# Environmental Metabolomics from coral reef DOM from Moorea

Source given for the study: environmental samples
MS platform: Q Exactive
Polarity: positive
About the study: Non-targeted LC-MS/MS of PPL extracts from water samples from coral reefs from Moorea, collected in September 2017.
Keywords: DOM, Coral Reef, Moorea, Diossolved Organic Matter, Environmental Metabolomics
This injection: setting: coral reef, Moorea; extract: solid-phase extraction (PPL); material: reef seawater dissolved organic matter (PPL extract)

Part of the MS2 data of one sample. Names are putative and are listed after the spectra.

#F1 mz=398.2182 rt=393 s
strong (>30%): 101.060 [C5H9O2+] 133.102 [C10H13+] 243.139 285.149 [C18H21O3+ (loss of C2H11NO4)] 303.123 [C17H19O5+ (loss of C3H13NO2)] 303.160 [C18H23O4+ (loss of C2H9NO3)] 317.139 [C18H21O5+ (loss of C2H11NO2)] 317.176 [C19H25O4+ (loss of CH7NO3)] 321.135 [C17H21O6+ (loss of C3H11NO)] 335.150 [C18H23O6+ (loss of C2H9NO)] 345.171 [C20H25O5+ (loss of 2 H2O + NH3)] 363.144 363.182 [C20H27O6+ (loss of H2O + NH3)] 381.149 381.198
medium (5-30%): 81.070 [C6H9+] 93.070 [C7H9+] 95.049 [C6H7O+] 95.086 [C7H11+] 107.086 [C8H11+] 119.086 [C9H11+] 157.101 [C12H13+] 171.117 [C13H15+] 257.118 299.164 [C19H23O3+ (loss of CH9NO4)] 331.155 [C19H23O5+ (loss of CH9NO2)] 345.134 349.130
#F2 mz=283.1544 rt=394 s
strong (>30%): 107.086 [C8H11+ (loss of C7H12O5)] 111.081 [C7H11O+ (loss of C8H12O4)] 113.060 [C6H9O2+ (loss of C9H14O3)] 125.096 [C8H13O+ (loss of C7H10O4)] 181.086 [C10H13O3+ (loss of C5H10O2)] 181.122 [C11H17O2+ (loss of C4H6O3)] 205.122 [C13H17O2+ (loss of C2H6O3)] 223.133 [C13H19O3+ (loss of C2H4O2)] 225.113 [C12H17O4+ (loss of C3H6O)] 265.144 [C15H21O4+ (loss of H2O)] 283.153 [precursor]
medium (5-30%): 99.055 111.044 [C6H7O2+ (loss of C9H16O3)] 119.086 [C9H11+ (loss of C6H12O5)] 121.102 [C9H13+ (loss of C6H10O5)] 123.081 [C8H11O+ (loss of C7H12O4)] 129.055 [C6H9O3+ (loss of C9H14O2)] 137.096 [C9H13O+ (loss of C6H10O4)] 139.039 [C7H7O3+ (loss of C8H16O2)] 145.102 [C11H13+ (loss of C4H10O5)] 147.081 [C10H11O+ (loss of C5H12O4)] 149.097 [C10H13O+ (loss of C5H10O4)] 153.091 [C9H13O2+ (loss of C6H10O3)] 163.112 [C11H15O+ (loss of C4H8O4)] 165.091 [C10H13O2+ (loss of C5H10O3)] 177.128 [C12H17O+ (loss of C3H6O4)] 207.102 [C12H15O3+ (loss of C3H8O2)] 247.133 [C15H19O3+ (loss of 2 H2O)]
#F3 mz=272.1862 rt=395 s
strong (>30%): 109.101 [C8H13+ (loss of C6H13NO4)] 137.096 [C9H13O+ (loss of C5H13NO3)] 154.123 [C9H16NO+ (loss of C5H10O3)]
medium (5-30%): 86.060 104.071 169.123 [C10H17O2+ (loss of C4H9NO2)]
weak (<5%): 81.070 87.044 [C4H7O2+ (loss of C10H19NO2)] 95.086 98.060 113.060 127.076 212.165 272.183 [precursor]
#F4 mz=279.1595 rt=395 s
strong (>30%): 165.128 [C11H17O+ (loss of C5H6O3)] 279.159 [precursor]
medium (5-30%): 81.070 [C6H9+ (loss of C10H14O4)] 95.049 [C6H7O+ (loss of C10H16O3)] 95.086 [C7H11+ (loss of C9H12O4)] 105.070 [C8H9+ (loss of C8H14O4)] 107.086 [C8H11+ (loss of C8H12O4)] 109.065 [C7H9O+ (loss of C9H14O3)] 115.039 [C5H7O3+ (loss of C11H16O)] 119.086 [C9H11+ (loss of C7H12O4)] 121.101 [C9H13+ (loss of C7H10O4)] 123.081 [C8H11O+ (loss of C8H12O3)] 131.086 [C10H11+ (loss of C6H12O4)] 133.102 [C10H13+ (loss of C6H10O4)] 135.081 [C9H11O+ (loss of C7H12O3)] 145.101 [C11H13+ (loss of C5H10O4)] 147.117 [C11H15+ (loss of C5H8O4)] 159.081 [C11H11O+ (loss of C5H12O3)] 173.097 [C12H13O+ (loss of C4H10O3)] 177.092 [C11H13O2+ (loss of C5H10O2)] 201.091 [C13H13O2+ (loss of C3H10O2)] 201.128 [C14H17O+ (loss of C2H6O3)] 205.086 [C12H13O3+ (loss of C4H10O)] 215.143 [C15H19O+ (loss of CH2O2 + H2O)] 219.102 [C13H15O3+ (loss of C3H8O)] 219.138 [C14H19O2+ (loss of C2H4O2)] 233.154 [C15H21O2+ (loss of CH2O2)] 261.149 [C16H21O3+ (loss of H2O)]
#F5 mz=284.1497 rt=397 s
strong (>30%): 107.086 [C8H11+ (loss of C6H11NO5)] 150.055 [C8H8NO2+ (loss of C6H14O3)] 152.107 [C9H14NO+ (loss of C5H8O4)] 178.050 234.113 [C13H16NO3+ (loss of CH6O2)] 252.124 [C13H18NO4+ (loss of CH4O)] 284.150 [precursor]
medium (5-30%): 95.049 [C6H7O+ (loss of C8H15NO4)] 96.045 [C5H6NO+ (loss of C9H16O4)] 109.101 [C8H13+ (loss of C6H9NO5)] 111.044 [C6H7O2+ (loss of C8H15NO3)] 114.055 [C5H8NO2+ (loss of C9H14O3)] 115.039 [C5H7O3+ (loss of C9H15NO2)] 121.101 [C9H13+ (loss of C5H9NO5)] 124.040 [C6H6NO2+ (loss of C8H16O3)] 135.081 [C9H11O+ (loss of C5H11NO4)] 142.050 [C6H8NO3+ (loss of C8H14O2)] 166.050 [C8H8NO3+ (loss of C6H14O2)] 170.045 [C7H8NO4+ (loss of C7H14O)] 192.066 196.061 [C9H10NO4+ (loss of C5H12O)] 206.118 [C12H16NO2+ (loss of C2H6O3)] 238.145 [C13H20NO3+ (loss of CH2O2)] 249.149 251.986 266.031 266.141 267.160
#F6 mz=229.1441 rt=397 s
strong (>30%): 109.101 [C8H13+ (loss of C4H8O4)] 229.144 [precursor]
medium (5-30%): 81.070 [C6H9+ (loss of C6H12O4)] 91.054 [C7H7+ (loss of C5H14O4)] 93.070 [C7H9+ (loss of C5H12O4)] 95.086 [C7H11+ (loss of C5H10O4)] 99.044 [C5H7O2+ (loss of C7H14O2)] 119.086 [C9H11+ (loss of C3H10O4)] 127.112 [C8H15O+ (loss of C4H6O3)] 129.091 [C7H13O2+ (loss of C5H8O2)] 133.101 [C10H13+ (loss of C2H8O4)] 137.096 [C9H13O+ (loss of C3H8O3)] 151.112 [C10H15O+ (loss of C2H6O3)] 155.107 [C9H15O2+ (loss of C3H6O2)] 161.097 [C11H13O+ (loss of CH8O3)] 165.091 [C10H13O2+ (loss of C2H8O2)] 169.123 [C10H17O2+ (loss of C2H4O2)] 173.118 [C9H17O3+ (loss of C3H4O)] 179.107 [C11H15O2+ (loss of CH6O2)] 197.118 [C11H17O3+ (loss of CH4O)]
weak (<5%): 83.086 95.049 97.065 [C6H9O+ (loss of C6H12O3)] 103.039 111.081 [C7H11O+ (loss of C5H10O3)] 123.117 [C9H15+ (loss of C3H6O4)] 147.081 211.133
#F7 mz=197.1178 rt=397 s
strong (>30%): 93.070 [C7H9+ (loss of C4H8O3)] 99.044 [C5H7O2+ (loss of C6H10O)] 109.101 [C8H13+ (loss of C3H4O3)] 119.086 [C9H11+ (loss of C2H6O3)] 133.101 [C10H13+ (loss of CH2O2 + H2O)] 137.060 [C8H9O2+ (loss of C3H8O)] 137.096 [C9H13O+ (loss of C2H4O2)] 151.112 [C10H15O+ (loss of CH2O2)] 169.123 [C10H17O2+ (loss of CO)] 179.107 [C11H15O2+ (loss of H2O)] 197.118 [precursor]
medium (5-30%): 81.070 [C6H9+ (loss of C5H8O3)] 91.054 [C7H7+ (loss of C4H10O3)] 95.049 [C6H7O+ (loss of C5H10O2)] 95.086 [C7H11+ (loss of C4H6O3)] 97.065 [C6H9O+ (loss of C5H8O2)] 105.070 [C8H9+ (loss of C3H8O3)] 107.086 [C8H11+ (loss of C3H6O3)] 109.065 [C7H9O+ (loss of C4H8O2)] 111.081 [C7H11O+ (loss of C4H6O2)] 121.065 [C8H9O+ (loss of C3H8O2)] 123.081 [C8H11O+ (loss of C3H6O2)] 127.112 [C8H15O+ (loss of C3H2O2)] 135.117 [C10H15+ (loss of CH2O3)] 147.081 [C10H11O+ (loss of CH6O2)] 161.096 [C11H13O+ (loss of 2 H2O)] 165.092 [C10H13O2+ (loss of CH4O)]
weak (<5%): 123.117 [C9H15+ (loss of C2H2O3)]
#F8 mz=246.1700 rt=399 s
strong (>30%): 109.101 [C8H13+ (loss of C4H11NO4)] 127.112 [C8H15O+ (loss of C4H9NO3)] 179.107 [C11H15O2+ (loss of CH9NO2)] 197.118 [C11H17O3+ (loss of CH7NO)] 211.133 [C12H19O3+ (loss of H2O + NH3)]
medium (5-30%): 95.049 [C6H7O+ (loss of C6H17NO3)] 95.086 [C7H11+ (loss of C5H13NO4)] 97.065 [C6H9O+ (loss of C6H15NO3)] 102.055 119.086 [C9H11+ (loss of C3H13NO4)] 120.066 123.117 [C9H15+ (loss of C3H9NO4)] 133.101 [C10H13+ (loss of C2H11NO4)] 137.096 [C9H13O+ (loss of C3H11NO3)] 151.112 [C10H15O+ (loss of C2H9NO3)] 154.123 [C9H16NO+ (loss of C3H8O3)] 155.107 [C9H15O2+ (loss of C3H9NO2)] 161.096 [C11H13O+ (loss of CH11NO3)] 169.123 [C10H17O2+ (loss of C2H7NO2)] 173.118 [C9H17O3+ (loss of C3H7NO)] 229.144 [C12H21O4+ (loss of NH3)]
weak (<5%): 93.070 [C7H9+ (loss of C5H15NO4)] 137.060 139.076 141.091 183.138 218.118 218.137
#F9 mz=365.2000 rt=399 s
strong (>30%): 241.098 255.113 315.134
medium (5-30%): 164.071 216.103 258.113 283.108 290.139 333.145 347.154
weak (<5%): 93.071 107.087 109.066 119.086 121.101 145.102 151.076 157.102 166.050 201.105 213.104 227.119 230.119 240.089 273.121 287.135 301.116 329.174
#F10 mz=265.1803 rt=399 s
strong (>30%): 265.180 [precursor]
medium (5-30%): 81.070 [C6H9+ (loss of C10H16O3)] 85.065 [C5H9O+ (loss of C11H16O2)] 93.070 [C7H9+ (loss of C9H16O3)] 95.086 [C7H11+ (loss of C9H14O3)] 107.086 [C8H11+ (loss of C8H14O3)] 119.086 [C9H11+ (loss of C7H14O3)] 121.065 [C8H9O+ (loss of C8H16O2)] 121.101 [C9H13+ (loss of C7H12O3)] 131.086 [C10H11+ (loss of C6H14O3)] 133.102 [C10H13+ (loss of C6H12O3)] 135.081 [C9H11O+ (loss of C7H14O2)] 135.117 [C10H15+ (loss of C6H10O3)] 145.102 [C11H13+ (loss of C5H12O3)] 149.097 [C10H13O+ (loss of C6H12O2)] 159.117 [C12H15+ (loss of C4H10O3)] 163.112 [C11H15O+ (loss of C5H10O2)] 187.112 [C13H15O+ (loss of C3H10O2)] 191.107 [C12H15O2+ (loss of C4H10O)] 193.123 [C12H17O2+ (loss of C4H8O)] 201.164 [C15H21+ (loss of CH2O2 + H2O)] 205.123 [C13H17O2+ (loss of C3H8O)] 205.159 [C14H21O+ (loss of C2H4O2)] 209.118 [C12H17O3+ (loss of C4H8)] 219.175 [C15H23O+ (loss of CH2O2)] 229.159 [C16H21O+ (loss of 2 H2O)] 247.133 247.170 [C16H23O2+ (loss of H2O)]
#F11 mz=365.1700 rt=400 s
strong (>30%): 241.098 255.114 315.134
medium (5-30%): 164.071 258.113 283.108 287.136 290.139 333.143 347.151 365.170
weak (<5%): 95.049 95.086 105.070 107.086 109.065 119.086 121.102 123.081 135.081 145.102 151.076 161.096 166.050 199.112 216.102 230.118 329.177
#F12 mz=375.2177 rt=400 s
strong (>30%): 375.219 [precursor]
medium (5-30%): 81.070 [C6H9+] 93.070 [C7H9+] 95.086 [C7H11+] 105.070 [C8H9+] 107.086 [C8H11+] 109.065 [C7H9O+] 119.086 [C9H11+] 123.081 [C8H11O+] 133.102 [C10H13+] 135.081 [C9H11O+] 137.096 [C9H13O+] 151.076 [C9H11O2+] 153.091 [C9H13O2+] 161.096 [C11H13O+] 163.076 [C10H11O2+] 167.034 [C8H7O4+] 167.071 [C9H11O3+] 173.133 [C13H17+] 191.143 [C13H19O+ (loss of C9H12O4)] 195.102 [C11H15O3+ (loss of C11H16O2)] 207.138 [C13H19O2+ (loss of C9H12O3)] 209.154 [C13H21O2+ (loss of C9H10O3)] 227.107 [C15H15O2+ (loss of C7H16O3)] 259.133 [C16H19O3+ (loss of C6H12O2)] 325.182 343.195 357.169
#F13 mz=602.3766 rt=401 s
strong (>30%): 89.060 [C4H9O2+] 99.044 [C5H7O2+] 133.086 [C6H13O3+]
medium (5-30%): 81.070 [C6H9+] 87.044 [C4H7O2+] 99.081 [C6H11O+] 117.055 [C5H9O3+] 143.107 [C8H15O2+] 177.113 [C8H17O4+] 303.181 [C15H27O6+] 347.208 391.233 585.351 [C27H53O13+ (loss of NH3)]
weak (<5%): 83.086 113.096 131.071 [C6H11O3+] 143.071 161.081 175.097 187.133 [C10H19O3+] 195.124 215.129 221.140 231.123 231.160 239.150 435.261 447.347
#F14 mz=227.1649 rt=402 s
strong (>30%): 109.101 [C8H13+ (loss of C5H10O3)]
medium (5-30%): 93.070 [C7H9+ (loss of C6H14O3)] 97.065 [C6H9O+ (loss of C7H14O2)] 107.086 [C8H11+ (loss of C5H12O3)] 121.101 [C9H13+ (loss of C4H10O3)] 127.112 [C8H15O+ (loss of C5H8O2)] 133.101 [C10H13+ (loss of C3H10O3)] 135.081 149.133 [C11H17+ (loss of C2H6O3)] 173.133 [C13H17+ (loss of 3 H2O)] 191.143 [C13H19O+ (loss of 2 H2O)] 195.102 209.154 [C13H21O2+ (loss of H2O)]
weak (<5%): 81.070 [C6H9+ (loss of C7H14O3)] 83.049 [C5H7O+ (loss of C8H16O2)] 85.065 [C5H9O+ (loss of C8H14O2)] 95.086 [C7H11+ (loss of C6H12O3)] 123.081 129.091 [C7H13O2+ (loss of C6H10O)] 131.086 147.117 149.097 [C10H13O+ (loss of C3H10O2)] 151.112 [C10H15O+ (loss of C3H8O2)] 153.091 163.076 167.107 [C10H15O2+ (loss of C3H8O)] 177.091 227.161
#F15 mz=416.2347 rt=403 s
strong (>30%): 252.139 [C17H18NO+ (loss of C9H12N2O)]
medium (5-30%): 104.071 [C4H10NO2+] 105.070 [C8H9+] 122.097 [C8H12N+] 148.076 [C9H10NO+] 269.165 [C17H21N2O+ (loss of C9H9NO)] 399.208 [C26H27N2O2+ (loss of NH3)]
weak (<5%): 416.234 [precursor]
#F16 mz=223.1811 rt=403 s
strong (>30%): 95.061 [C5H7N2+ (loss of C8H16O)] 121.076 [C7H9N2+ (loss of C6H14O)] 205.171 [C13H21N2+ (loss of H2O)]
medium (5-30%): 94.065 [C6H8N+ (loss of C7H15NO)] 163.112 [C11H15O+ (loss of C2H8N2)] 167.071 223.181 [precursor]
weak (<5%): 81.070 93.070 105.070 107.086 [C8H11+ (loss of C5H12N2O)] 119.086 123.081 125.060 131.086 135.081 135.117 139.076 145.102 [C11H13+ (loss of C2H10N2O)] 149.060 149.097 159.117 163.076 177.092 177.128 191.107 205.086 205.124
#F17 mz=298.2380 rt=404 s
strong (>30%): 79.055 [C6H7+] 81.070 [C6H9+] 93.070 [C7H9+] 95.086 [C7H11+] 107.086 [C8H11+ (loss of C9H21NO3)] 109.102 [C8H13+ (loss of C9H19NO3)] 121.101 [C9H13+ (loss of C8H19NO3)] 124.112 [C8H14N+ (loss of C9H18O3)] 142.123 [C8H16NO+ (loss of C9H16O2)] 220.207 [C15H26N+ (loss of C2H6O3)] 238.217 [C15H28NO+ (loss of C2H4O2)] 262.217 [C17H28NO+ (loss of 2 H2O)] 280.228 [C17H30NO2+ (loss of H2O)]
medium (5-30%): 91.054 [C7H7+] 105.070 [C8H9+ (loss of C9H23NO3)] 119.086 [C9H11+ (loss of C8H21NO3)] 125.096 [C8H13O+ (loss of C9H19NO2)] 133.101 [C10H13+ (loss of C7H19NO3)] 135.117 [C10H15+ (loss of C7H17NO3)] 147.117 [C11H15+ (loss of C6H17NO3)] 150.055 178.050 203.107 234.113 263.164 266.140 281.139 298.240 [precursor]
#F18 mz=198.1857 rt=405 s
strong (>30%): 81.070 [C6H9+ (loss of C6H15NO)] 83.086 [C6H11+ (loss of C6H13NO)] 97.101 [C7H13+ (loss of C5H11NO)] 107.086 [C8H11+ (loss of C4H13NO)] 163.149 [C12H19+ (loss of H2O + NH3)] 180.048 181.159 [C12H21O+ (loss of NH3)] 198.186 [precursor]
medium (5-30%): 85.065 [C5H9O+ (loss of C7H15N)] 86.060 [C4H8NO+ (loss of C8H16)] 93.070 [C7H9+ (loss of C5H15NO)] 95.086 [C7H11+ (loss of C5H13NO)] 97.065 [C6H9O+ (loss of C6H15N)] 100.076 [C5H10NO+ (loss of C7H14)] 109.102 [C8H13+ (loss of C4H11NO)] 111.081 [C7H11O+ (loss of C5H13N)] 114.092 [C6H12NO+ (loss of C6H12)] 121.101 [C9H13+ (loss of C3H11NO)] 123.117 [C9H15+ (loss of C3H9NO)] 124.076 125.096 [C8H13O+ (loss of C4H11N)] 128.107 [C7H14NO+ (loss of C5H10)] 135.117 [C10H15+ (loss of C2H9NO)] 139.112 [C9H15O+ (loss of C3H9N)] 139.148 [C10H19+ (loss of C2H5NO)] 142.123 [C8H16NO+ (loss of C4H8)] 156.175 [C10H22N+ (loss of C2H2O)] 180.112
#F19 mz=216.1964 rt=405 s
strong (>30%): 83.086 [C6H11+ (loss of C6H15NO2)] 97.101 [C7H13+ (loss of C5H13NO2)] 107.086 [C8H11+ (loss of C4H15NO2)] 163.148 [C12H19+ (loss of 2 H2O + NH3)] 181.159 [C12H21O+ (loss of H2O + NH3)]
medium (5-30%): 79.055 [C6H7+ (loss of C6H19NO2)] 81.070 [C6H9+ (loss of C6H17NO2)] 85.065 [C5H9O+ (loss of C7H17NO)] 93.070 [C7H9+ (loss of C5H17NO2)] 95.086 [C7H11+ (loss of C5H15NO2)] 97.065 [C6H9O+ (loss of C6H17NO)] 100.076 [C5H10NO+ (loss of C7H16O)] 109.101 [C8H13+ (loss of C4H13NO2)] 111.081 [C7H11O+ (loss of C5H15NO)] 114.092 [C6H12NO+ (loss of C6H14O)] 121.101 [C9H13+ (loss of C3H13NO2)] 123.117 [C9H15+ (loss of C3H11NO2)] 125.096 135.117 [C10H15+ (loss of C2H11NO2)] 139.112 [C9H15O+ (loss of C3H11NO)] 198.186 [C12H24NO+ (loss of H2O)] 216.196 [precursor]
weak (<5%): 85.101 86.060 115.076 [C6H11O2+ (loss of C6H15N)] 139.148 142.123 [C8H16NO+ (loss of C4H10O)] 199.170
#F20 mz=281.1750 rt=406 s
strong (>30%): 163.112 [C11H15O+ (loss of C5H10O3)] 167.071 [C9H11O3+ (loss of C7H14O)] 223.133 [C13H19O3+ (loss of C3H6O)]
medium (5-30%): 81.070 [C6H9+] 93.070 [C7H9+ (loss of C9H16O4)] 107.086 [C8H11+ (loss of C8H14O4)] 119.086 [C9H11+ (loss of C7H14O4)] 121.101 [C9H13+ (loss of C7H12O4)] 125.060 [C7H9O2+ (loss of C9H16O2)] 145.102 [C11H13+ (loss of C5H12O4)] 151.076 [C9H11O2+ (loss of C7H14O2)] 161.097 [C11H13O+ (loss of C5H12O3)] 177.091 [C11H13O2+ (loss of C5H12O2)] 189.091 189.128 [C13H17O+ (loss of C3H8O3)] 203.107 [C13H15O2+ (loss of C3H10O2)] 205.123 [C13H17O2+ (loss of C3H8O2)] 221.118 [C13H17O3+ (loss of C3H8O)] 249.112 250.228 263.164 [C16H23O3+ (loss of H2O)] 281.174 [precursor]
weak (<5%): 105.070 [C8H9+ (loss of C8H16O4)] 133.101 [C10H13+ (loss of C6H12O4)] 137.060 [C8H9O2+ (loss of C8H16O2)] 147.081 [C10H11O+ (loss of C6H14O3)] 175.112 [C12H15O+ (loss of C4H10O3)] 231.102
#F21 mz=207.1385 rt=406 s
strong (>30%): 105.070 [C8H9+ (loss of C5H10O2)] 107.086 [C8H11+ (loss of C5H8O2)] 119.086 [C9H11+ (loss of C4H8O2)] 133.101 [C10H13+ (loss of C3H6O2)] 147.081 [C10H11O+ (loss of C3H8O)] 147.117 [C11H15+ (loss of C2H4O2)] 149.096 [C10H13O+ (loss of C3H6O)] 161.096 [C11H13O+ (loss of C2H6O)] 165.128 [C11H17O+ (loss of C2H2O)] 189.128 [C13H17O+ (loss of H2O)] 207.138 [precursor]
medium (5-30%): 85.065 [C5H9O+ (loss of C8H10O)] 91.055 [C7H7+ (loss of C6H12O2)] 93.070 [C7H9+ (loss of C6H10O2)] 95.049 [C6H7O+ (loss of C7H12O)] 109.065 [C7H9O+ (loss of C6H10O)] 121.102 [C9H13+ (loss of C4H6O2)] 123.081 [C8H11O+ (loss of C5H8O)] 131.086 [C10H11+ (loss of C3H8O2)] 133.065 [C9H9O+ (loss of C4H10O)] 137.060 [C8H9O2+ (loss of C5H10)] 145.101 [C11H13+ (loss of C2H6O2)] 151.033 151.076 [C9H11O2+ (loss of C4H8)] 161.133 [C12H17+ (loss of CH2O2)] 171.117 [C13H15+ (loss of 2 H2O)] 175.076 189.092
#F22 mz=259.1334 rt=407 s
strong (>30%): 181.101 [C14H13+ (loss of C2H6O3)] 185.096 [C13H13O+ (loss of C3H6O2)] 227.107 [C15H15O2+ (loss of CH4O)]
medium (5-30%): 85.065 [C5H9O+ (loss of C11H10O2)] 117.070 [C9H9+ (loss of C7H10O3)] 129.070 [C10H9+ (loss of C6H10O3)] 143.086 [C11H11+ (loss of C5H8O3)] 145.065 [C10H9O+ (loss of C6H10O2)] 155.086 [C12H11+ (loss of C4H8O3)] 157.065 [C11H9O+ (loss of C5H10O2)] 157.101 [C12H13+ (loss of C4H6O3)] 165.070 [C13H9+ (loss of C3H10O3)] 166.078 167.086 [C13H11+ (loss of C3H8O3)] 171.081 [C12H11O+ (loss of C4H8O2)] 183.081 [C13H11O+ (loss of C3H8O2)] 191.086 [C15H11+ (loss of CH8O3)] 199.112 [C14H15O+ (loss of C2H4O2)] 209.097 [C15H13O+ (loss of CH6O2)] 259.133 [precursor]
weak (<5%): 95.049 119.049 131.049 [C9H7O+ (loss of C7H12O2)] 133.065 [C9H9O+ (loss of C7H10O2)] 147.081 153.070 171.117 [C13H15+ (loss of C3H4O3)] 181.066

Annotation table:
F1 (398.2182): C20H32NO7+; most likely C20H28O7 as [M+NH4]+. No structure assigned.
F2 (283.1544): Composition C15H23O5+; not identified further.
F3 (272.1862): Composition C14H26NO4+; not identified further.
F4 (279.1595): Composition C16H23O4+; not identified further.
F5 (284.1497): Composition C14H22NO5+; not identified further.
F6 (229.1441): C12H21O4+; most likely C12H20O4 as [M+H]+. No structure assigned.
F7 (197.1178): Composition C11H17O3+; not identified further. Co-elutes with F6, which gives this ion as a fragment: possibly formed in the source.
F8 (246.1700): Composition C12H24NO4+; not identified further. Likely class: Keto acids and derivatives.
F9 (365.2000): No confident match or formula.
F10 (265.1803): Composition C16H25O3+; not identified further.
F11 (365.1700): Unassigned.
F12 (375.2177): Composition C22H31O5+; not identified further.
F13 (602.3766): C27H56NO13+; most likely C27H52O13 as [M+NH4]+. No structure assigned.
F14 (227.1649): C13H23O3+; most likely C13H22O3 as [M+H]+. No structure assigned.
F15 (416.2347): C26H30N3O2+; most likely C26H29N3O2 as [M+H]+. No structure assigned. Likely class: Benzene and substituted derivatives.
Chance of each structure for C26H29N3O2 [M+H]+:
  Molleurea A, O=C(NCCc1ccccc1)NCCc1ccccc1C(=O)NCCc1ccccc1, p=0.46
  NCCc1ccccc1C(=O)NCCc1ccccc1C(=O)NCCc1ccccc1 (in silico), p=0.03
  NCc1ccccc1CC(=O)NCCc1ccccc1C(=O)NCCc1ccccc1 (in silico), p=0.03
  not listed, p=0.48
F16 (223.1811): C13H23N2O+; most likely C13H22N2O as [M+H]+. No structure assigned.
F17 (298.2380): Composition C17H32NO3+; not identified further.
F18 (198.1857): Composition C12H24NO+; not identified further. May be an in-source fragment of F19.
F19 (216.1964): Composition C12H26NO2+; not identified further.
F20 (281.1750): C16H25O4+; most likely C16H24O4 as [M+H]+. No structure assigned.
F21 (207.1385): Composition C13H19O2+; not identified further.
F22 (259.1334): Composition C16H19O3+; not identified further.
